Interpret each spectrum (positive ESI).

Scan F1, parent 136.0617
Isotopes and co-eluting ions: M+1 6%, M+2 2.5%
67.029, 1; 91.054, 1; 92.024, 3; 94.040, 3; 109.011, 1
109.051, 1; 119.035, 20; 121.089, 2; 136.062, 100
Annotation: Neutral formula C5H5N5 ([M+H]+); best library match Adenine, SMILES Nc1ncnc2[nH]cnc12. Belongs to Imidazopyrimidines. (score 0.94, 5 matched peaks). tR 268 s. CE 35.
Fragment ions: 136.062 C5H6N5+ (precursor); 119.035 C5H3N4+; 109.051 C4H5N4+; 94.040 C4H4N3+; 92.024 C4H2N3+; 67.029 C3H3N2+

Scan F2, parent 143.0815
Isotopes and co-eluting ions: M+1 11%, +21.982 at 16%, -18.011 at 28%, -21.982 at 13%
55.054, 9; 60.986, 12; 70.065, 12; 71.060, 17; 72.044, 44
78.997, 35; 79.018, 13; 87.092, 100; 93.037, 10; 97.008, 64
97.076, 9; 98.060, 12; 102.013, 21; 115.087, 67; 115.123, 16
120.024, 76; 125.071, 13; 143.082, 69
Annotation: The ion is C6H11N2O2+. tR 269 s. CE 35.
Fragment ions: 143.082 C6H11N2O2+ (precursor); 125.071 C6H9N2O+; 115.087 C5H11N2O+; 98.060 C5H8NO+; 97.076 C5H9N2+; 87.092 C4H11N2+; 79.018 C5H3O+; 72.044 C3H6NO+; 71.060 C3H7N2+; 70.065 C4H8N+; 55.054 C4H7+
Candidates for C6H10N2O2 [M+H]+, with the chance of each: piperazine-1,4-dicarbaldehyde, O=CN1CCN(C=O)CC1, p=17%; 2-methyl-3-oxopiperazine-1-carbaldehyde, CC1C(=O)NCCN1C=O, p=9%; Cyclo(-Ala-Ala), CC1NC(=O)C(C)NC1=O, p=4%; other, p=70%

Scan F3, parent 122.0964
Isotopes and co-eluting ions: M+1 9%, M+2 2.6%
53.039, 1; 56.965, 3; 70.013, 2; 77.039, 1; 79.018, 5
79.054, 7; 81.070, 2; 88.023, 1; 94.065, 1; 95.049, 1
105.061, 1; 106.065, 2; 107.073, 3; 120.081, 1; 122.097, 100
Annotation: The ion is C8H12N+. Likely class: Pyridines and derivatives. tR 270 s. CE 35.
Fragment ions: 122.097 C8H12N+ (precursor); 107.073 C7H9N+•; 106.065 C7H8N+; 94.065 C6H8N+; 81.070 C6H9+; 79.054 C6H7+; 77.039 C6H5+; 53.039 C4H5+

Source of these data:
Organism or sample type: Homo sapiens
Mass spectrometer: Thermo Orbitrap Fusion Lumos Tribrid
Clinical group: leukemia
Material: pre-infusion CD19 CAR-T cells
Method: reversed-phase positive mode
This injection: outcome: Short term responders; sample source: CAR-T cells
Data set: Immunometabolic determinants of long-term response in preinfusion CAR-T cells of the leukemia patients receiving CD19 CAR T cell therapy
